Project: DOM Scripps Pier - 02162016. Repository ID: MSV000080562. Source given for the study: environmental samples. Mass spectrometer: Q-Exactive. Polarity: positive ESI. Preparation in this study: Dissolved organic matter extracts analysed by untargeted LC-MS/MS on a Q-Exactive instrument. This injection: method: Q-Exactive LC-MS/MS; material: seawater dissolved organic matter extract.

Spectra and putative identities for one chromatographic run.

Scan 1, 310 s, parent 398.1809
381.1545 61 <C19H25O8+ (loss of NH3)> | 363.1818 31 | 363.1444 100 <C19H23O7+ (loss of H2O + NH3)> | 345.1712 35 | 345.1330 45 <C19H21O6+ (loss of 2 H2O + NH3)> | 335.1491 52 <C18H23O6+ (loss of CH5NO2)> | 317.1729 17 | 317.1375 50 | 299.1301 21 | 289.1419 26
Result: Ion C19H28NO8+, likely [M+NH4]+ of C19H24O8; structure open. Confidence 0.96.

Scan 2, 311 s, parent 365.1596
365.1587 100 <C19H25O7+ precursor> | 347.1495 48 <C19H23O6+ (loss of H2O)> | 329.1392 34 <C19H21O5+ (loss of 2 H2O)> | 319.1544 20 <C18H23O5+ (loss of CH2O2)> | 301.1433 39 <C18H21O4+ (loss of CH2O2 + H2O)> | 287.1285 17 <C17H19O4+ (loss of C2H6O3)> | 283.1328 28 <C18H19O3+ (loss of CH6O4)> | 273.1491 17 <C17H21O3+ (loss of C2H4O4)> | 259.1334 19 <C16H19O3+> | 227.1072 18 <C15H15O2+>
Result: Composition C19H25O7+; not identified further. Confidence 1.00.

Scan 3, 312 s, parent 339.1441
339.1426 100 <C17H23O7+ precursor> | 321.1689 30 | 321.1332 54 <C17H21O6+ (loss of H2O)> | 303.1586 29 | 293.1381 26 <C16H21O5+ (loss of CH2O2)> | 275.1278 43 <C16H19O4+ (loss of CH2O2 + H2O)> | 257.1174 25 <C16H17O3+ (loss of CH6O4)> | 247.1340 25 <C15H19O3+ (loss of C2H4O4)> | 229.1228 39 <C15H17O2+> | 187.1119 26 <C13H15O+>
Result: Ion C17H23O7+, likely [M+H]+ of C17H22O7; structure open. Confidence 0.94.

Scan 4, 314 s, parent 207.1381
207.1383 46 <C13H19O2+ precursor> | 189.1279 5 <C13H17O+ (loss of H2O)> | 165.1030 6 | 161.0963 5 <C11H13O+ (loss of C2H6O)> | 151.0755 4 <C9H11O2+ (loss of C4H8)> | 123.1170 44 <C9H15+ (loss of C4H4O2)> | 85.0287 100 <C4H5O2+>
Result: Composition C13H19O2+; not identified further. Confidence 1.00.

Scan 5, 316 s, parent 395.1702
395.1685 100 <C20H27O8+ precursor> | 377.1610 52 <C20H25O7+ (loss of H2O)> | 377.1214 22 | 359.1505 34 <C20H23O6+ (loss of 2 H2O)> | 349.1663 21 <C19H25O6+ (loss of CH2O2)> | 331.1548 56 <C19H23O5+ (loss of CH2O2 + H2O)> | 313.1435 30 <C19H21O4+ (loss of CH6O4)> | 303.1559 15 | 285.1491 30 <C18H21O3+> | 243.1390 21 <C16H19O2+>
Result: Ion C20H27O8+, likely [M+H]+ of C20H26O8; structure open. Confidence 0.92.

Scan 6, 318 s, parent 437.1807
437.1802 14 <C22H29O9+ precursor> | 419.1719 6 <C22H27O8+ (loss of H2O)> | 401.1607 7 <C22H25O7+ (loss of 2 H2O)> | 355.1548 7 <C21H23O5+ (loss of CH6O4)> | 177.1121 18 <C8H17O4+> | 133.0861 57 <C6H13O3+> | 102.0677 16 | 89.0599 100 <C4H9O2+> | 87.0443 12 <C4H7O2+> | 80.0547 16
Result: Best ion formula, uncertain: C22H29O9+. Confidence 0.64.

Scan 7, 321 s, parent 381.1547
381.1492 100 | 363.1429 96 <C19H23O7+ (loss of H2O)> | 345.1343 75 <C19H21O6+ (loss of 2 H2O)> | 335.1497 44 <C18H23O6+ (loss of CH2O2)> | 317.1399 87 <C18H21O5+ (loss of CH2O2 + H2O)> | 299.1287 59 <C18H19O4+ (loss of CH6O4)> | 289.1415 48 | 271.1338 56 <C17H19O3+> | 265.1405 48 | 229.1236 39 <C15H17O2+>
Result: Ion C19H25O8+, likely [M+H]+ of C19H24O8; structure open. Confidence 0.94.

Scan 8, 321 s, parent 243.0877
243.0879 100 <C12H11N4O2+ precursor> | 218.0926 1 | 216.0773 13 <C11H10N3O2+ (loss of HCN)> | 200.0821 3 <C11H10N3O+ (loss of HNCO)> | 198.0661 2 <C11H8N3O+ (loss of CH3NO)> | 197.0123 1 | 190.0974 1 | 179.1063 1 | 174.1027 1 | 172.0871 14 <C10H10N3+ (loss of C2HNO2)>
Result: Neutral formula C12H10N4O2 ([M+H]+); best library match lumichrome, SMILES Cc1cc2nc3nc(O)nc(O)c3nc2cc1C. Class: Pteridines and derivatives.

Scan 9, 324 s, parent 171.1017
125.0963 36 <C8H13O+ (loss of CH2O2)> | 107.0857 29 <C8H11+ (loss of CH2O2 + H2O)> | 100.1123 9 | 97.1014 100 <C7H13+ (loss of C2H2O3)> | 93.0701 9 <C7H9+ (loss of C2H6O3)> | 89.0711 19 | 88.9527 16 | 83.0858 57 <C6H11+ (loss of C3H4O3)> | 81.0702 17 <C6H9+ (loss of C3H6O3)> | 79.0545 17 <C6H7+ (loss of C3H8O3)>
Result: Composition C9H15O3+; not identified further. Confidence 1.00.

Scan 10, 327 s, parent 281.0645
281.0653 25 <C13H18BrN2+ precursor> | 263.1272 6 | 235.1328 4 | 221.9917 100 <C10H9BrN+ (loss of C3H9N)> | 217.1226 5 | 143.0731 10
Result: Composition C13H18BrN2+; not identified further. Confidence 0.99.
Ranked candidates for C13H18BrN2 [M]+: 2-(5-bromo-1H-indol-3-yl)ethyl-trimethylazanium, C[N+](C)(C)CCc1c[nH]c2ccc(Br)cc12 (7%); C[N+](C)(C)CCc1c[nH]c2cc(Br)ccc12 (in silico) (6%); other (87%)

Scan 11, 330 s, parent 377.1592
377.1585 100 <C20H25O7+ precursor> | 359.1503 23 <C20H23O6+ (loss of H2O)> | 359.1130 7 | 341.1390 10 <C20H21O5+ (loss of 2 H2O)> | 331.1540 14 <C19H23O5+ (loss of CH2O2)> | 313.1435 16 <C19H21O4+ (loss of CH2O2 + H2O)> | 295.1332 8 <C19H19O3+ (loss of CH6O4)> | 285.1483 10 <C18H21O3+ (loss of C2H4O4)> | 271.1324 9 <C17H19O3+> | 267.1382 10 <C18H19O2+>
Result: Composition C20H25O7+; not identified further. Confidence 1.00.

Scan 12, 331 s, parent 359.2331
359.2330 100 <C21H31N2O3+ precursor> | 205.1339 62 <C12H17N2O+> | 196.1332 10 <C11H18NO2+> | 176.1070 10 <C11H14NO+> | 164.1072 13 <C10H14NO+> | 161.0963 20 <C11H13O+> | 149.0963 20 <C10H13O+> | 135.0805 15 <C9H11O+> | 133.1012 16 <C10H13+> | 107.0854 10 <C8H11+>
Result: Composition C21H31N2O3+; not identified further. Confidence 0.93.

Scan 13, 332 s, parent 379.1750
379.1742 100 <C20H27O7+ precursor> | 361.1651 43 <C20H25O6+ (loss of H2O)> | 361.1266 16 | 343.1552 36 <C20H23O5+ (loss of 2 H2O)> | 333.1707 19 <C19H25O5+ (loss of CH2O2)> | 333.1323 22 | 315.1590 35 <C19H23O4+ (loss of CH2O2 + H2O)> | 315.1212 20 | 297.1486 25 <C19H21O3+ (loss of CH6O4)> | 287.1640 16 <C18H23O3+ (loss of C2H4O4)>
Result: Ion C20H27O7+, likely [M+H]+ of C20H26O7; structure open. Confidence 0.90.

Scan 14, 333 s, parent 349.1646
349.1642 100 <C19H25O6+ precursor> | 331.1546 41 <C19H23O5+ (loss of H2O)> | 331.1159 13 | 313.1428 19 <C19H21O4+ (loss of 2 H2O)> | 303.1596 17 <C18H23O4+ (loss of CH2O2)> | 285.1484 22 <C18H21O3+ (loss of CH2O2 + H2O)> | 267.1376 16 <C18H19O2+ (loss of CH6O4)> | 257.1537 15 <C17H21O2+ (loss of C2H4O4)> | 215.1073 13 <C14H15O2+> | 145.1011 14 <C11H13+>
Result: Ion C19H25O6+, likely [M+H]+ of C19H24O6; structure open. Confidence 0.88.

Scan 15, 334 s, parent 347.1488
347.1479 100 <C19H23O6+ precursor> | 329.1756 12 | 329.1382 21 <C19H21O5+ (loss of H2O)> | 311.1277 5 <C19H19O4+ (loss of 2 H2O)> | 301.1797 10 | 301.1431 22 <C18H21O4+ (loss of CH2O2)> | 283.1322 20 <C18H19O3+ (loss of CH2O2 + H2O)> | 241.1221 10 <C16H17O2+> | 195.1165 5 <C15H15+> | 83.0495 6 <C5H7O+>
Result: Composition C19H23O6+; not identified further. Confidence 1.00.

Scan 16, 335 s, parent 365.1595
365.1584 100 <C19H25O7+ precursor> | 347.2337 12 | 347.1498 33 <C19H23O6+ (loss of H2O)> | 329.1385 20 <C19H21O5+ (loss of 2 H2O)> | 319.1547 22 <C18H23O5+ (loss of CH2O2)> | 301.1438 34 <C18H21O4+ (loss of CH2O2 + H2O)> | 283.1327 17 <C18H19O3+ (loss of CH6O4)> | 273.1480 12 <C17H21O3+ (loss of C2H4O4)> | 255.1387 13 <C17H19O2+> | 199.1127 15 <C14H15O+>
Result: Ion C19H25O7+, likely [M+H]+ of C19H24O7; structure open. Confidence 0.92.

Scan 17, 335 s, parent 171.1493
171.1494 100 <C9H19N2O+ precursor> | 89.0711 65 <C3H9N2O+ (loss of C6H10)> | 83.0857 11 <C6H11+ (loss of C3H8N2O)>
Result: Ion C9H19N2O+, likely [M+H]+ of C9H18N2O; structure open. Confidence 0.94.
Ranked candidates for C9H18N2O [M+H]+: 2-amino-N-cyclohexylpropanamide, CC(N)C(=O)NC1CCCCC1 (8%); 2-(methylamino)-N-(1-methylcyclopentyl)acetamide, CNCC(=O)NC1(C)CCCC1 (4%); 1-Cyclohexyl-3-ethylurea, CCNC(=O)NC1CCCCC1 (4%); other (84%)

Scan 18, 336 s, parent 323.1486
323.1476 100 <C17H23O6+ precursor> | 305.1737 16 | 305.1379 40 <C17H21O5+ (loss of H2O)> | 287.1283 31 <C17H19O4+ (loss of 2 H2O)> | 277.1437 25 <C16H21O4+ (loss of CH2O2)> | 259.1329 25 <C16H19O3+ (loss of CH2O2 + H2O)> | 231.1389 21 <C15H19O2+ (loss of C2H4O4)> | 217.1228 22 <C14H17O2+> | 145.1015 15 <C11H13+> | 131.0703 32 <C6H11O3+>
Result: Ion C17H23O6+, likely [M+H]+ of C17H22O6; structure open. Confidence 0.83.
Ranked candidates for C17H22O6 [M+H]+: CC(C)(C)C12CC3OC(=O)C4(CCCC34C13COC(=O)C3O)O2 (6%); Cochliospicin A, CCC1(C)C(=O)C2=C(C(=O)C13CC(O)C(=O)O3)C(C)C(C)OC2 (6%); other (88%)

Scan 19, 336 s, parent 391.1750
391.1746 74 <C21H27O7+ precursor> | 373.1649 22 <C21H25O6+ (loss of H2O)> | 373.1265 7 | 355.1543 12 <C21H23O5+ (loss of 2 H2O)> | 345.1699 9 <C20H25O5+ (loss of CH2O2)> | 345.1330 7 <C19H21O6+ (loss of C2H6O)> | 327.1591 11 <C20H23O4+ (loss of CH2O2 + H2O)> | 309.1482 7 <C20H21O3+ (loss of CH6O4)> | 167.0340 11 <C8H7O4+> | 149.0236 100 <C8H5O3+>
Result: Ion C21H27O7+, likely [M+H]+ of C21H26O7; structure open. Confidence 0.75.
Ranked candidates for C21H26O7 [M+H]+: Salvinorin B, COC(=O)C1CC(O)C(=O)C2C1(C)CCC1C(=O)OC(c3ccoc3)CC12C (24%); C=C1CC23CC1(O)CCC2C12C=COC(O1)C(C)(C(=O)OC)C2C3C(=O)OC (10%); CCOC(=O)C1CC(O)CC2C1C1CC3(OC(c4ccoc4)CC23C)C(=O)O1 (6%); other (60%)

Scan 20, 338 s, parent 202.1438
170.1178 100 <C9H16NO2+ (loss of CH4O)> | 153.0912 21 <C9H13O2+ (loss of CH7NO)> | 152.1072 7 <C9H14NO+ (loss of CH6O2)> | 142.1229 12 <C8H16NO+ (loss of C2H4O2)> | 135.0806 21 <C9H11O+ (loss of CH9NO2)> | 125.0963 43 <C8H13O+ (loss of C2H7NO2)> | 124.1123 8 <C8H14N+ (loss of C2H6O3)> | 107.0856 24 <C8H11+ (loss of C2H9NO3)> | 97.1013 28 <C7H13+> | 83.0858 8 <C6H11+>
Result: Composition C10H20NO3+; not identified further. Class: Fatty Acyls. Confidence 1.00.
